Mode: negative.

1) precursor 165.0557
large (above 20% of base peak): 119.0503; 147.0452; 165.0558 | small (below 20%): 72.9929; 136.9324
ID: Fragments: 147.0452 C9H7O2-, 119.0503 C8H7O-, 72.9929 C2HO3-. Ion formula C9H9O3-; adduct and structure open.

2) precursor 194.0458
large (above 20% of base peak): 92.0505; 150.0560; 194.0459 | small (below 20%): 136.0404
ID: Fragment formulas: 150.0560 C8H8NO2-, 136.0404 C7H6NO2-, 92.0505 C6H6N-. Ion C9H8NO4-, likely [M-H]- of C9H9NO4; structure open.
Possible structures for C9H9NO4 [M-H]- (probability): 4-[(2-hydroxyacetyl)amino]benzoic acid, O=C(CO)Nc1ccc(C(=O)O)cc1 (in silico), p=16% | something else, p=84%

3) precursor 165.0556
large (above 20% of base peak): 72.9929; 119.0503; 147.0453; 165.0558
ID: Main product ions: 147.0453 C9H7O2-, 119.0503 C8H7O-, 72.9929 C2HO3-. Ion formula C9H9O3-; adduct and structure open.

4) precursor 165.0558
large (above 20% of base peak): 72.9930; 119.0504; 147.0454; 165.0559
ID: Fragment formulas: 147.0454 C9H7O2-, 119.0504 C8H7O-. Ion formula C9H9O3-; adduct and structure open.

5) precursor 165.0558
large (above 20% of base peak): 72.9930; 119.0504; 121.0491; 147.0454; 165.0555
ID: Fragments: 147.0454 C9H7O2-, 119.0504 C8H7O-. Ion formula C9H9O3-; adduct and structure open.

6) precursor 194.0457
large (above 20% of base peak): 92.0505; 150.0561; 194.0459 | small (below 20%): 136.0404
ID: Fragments: 150.0561 C8H8NO2-, 136.0404 C7H6NO2-, 92.0505 C6H6N-. Ion C9H8NO4-, likely [M-H]- of C9H9NO4; structure open. Likely class: Benzene and substituted derivatives.
Possible structures for C9H9NO4 [M-H]- (probability): 4-[(2-hydroxyacetyl)amino]benzoic acid, O=C(CO)Nc1ccc(C(=O)O)cc1 (in silico), p=16% | something else, p=84%

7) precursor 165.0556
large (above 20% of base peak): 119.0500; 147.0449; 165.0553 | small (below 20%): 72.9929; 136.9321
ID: Assigned ions: 147.0449 C9H7O2-, 119.0500 C8H7O-, 72.9929 C2HO3-. Ion formula C9H9O3-; adduct and structure open.

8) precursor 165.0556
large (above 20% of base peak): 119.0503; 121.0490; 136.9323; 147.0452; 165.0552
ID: Ion formula C9H9O3-; adduct and structure open.

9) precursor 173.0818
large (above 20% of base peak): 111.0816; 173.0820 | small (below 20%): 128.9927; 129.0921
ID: Peaks explained: 129.0921 C7H13O2-, 111.0816 C7H11O-. Ion C8H13O4-, likely [M-H]- of C8H14O4; structure open.
Possible structures for C8H14O4 [M-H]- (probability): Suberic acid, O=C(O)CCCCCCC(=O)O, p=36% | 2-Ethyladipic acid, CCC(CCCC(=O)O)C(=O)O, p=3% | something else, p=61%

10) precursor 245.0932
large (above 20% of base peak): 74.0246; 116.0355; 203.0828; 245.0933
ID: Peaks explained: 203.0828 C11H11N2O2-, 74.0246 C2H4NO2-. N-Acetyltryptophan, CC(=O)NC(Cc1c[nH]c2ccccc12)C(=O)O; C13H14N2O3, [M-H]-. No standard was run.
Possible structures for C13H14N2O3 [M-H]- (probability): N-Acetyltryptophan, CC(=O)NC(Cc1c[nH]c2ccccc12)C(=O)O, p=100% | something else, p=0%

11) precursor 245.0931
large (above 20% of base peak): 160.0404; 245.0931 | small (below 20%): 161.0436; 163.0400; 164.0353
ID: Main product ions: 164.0353 C8H6NO3-, 163.0400 C9H7O3-, 160.0404 C9H6NO2-. Ion C13H13N2O3-, likely [M-H]- of C13H14N2O3; structure open.

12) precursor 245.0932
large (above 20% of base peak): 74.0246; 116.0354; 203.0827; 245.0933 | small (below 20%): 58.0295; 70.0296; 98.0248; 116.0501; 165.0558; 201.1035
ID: Marker ions: 74.0246 glycinate. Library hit: N-Acetyltryptophan; C13H14N2O3; [M-H]-; CC(O)=NC(Cc1c[nH]c2ccccc12)C(=O)O. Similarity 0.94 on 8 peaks.
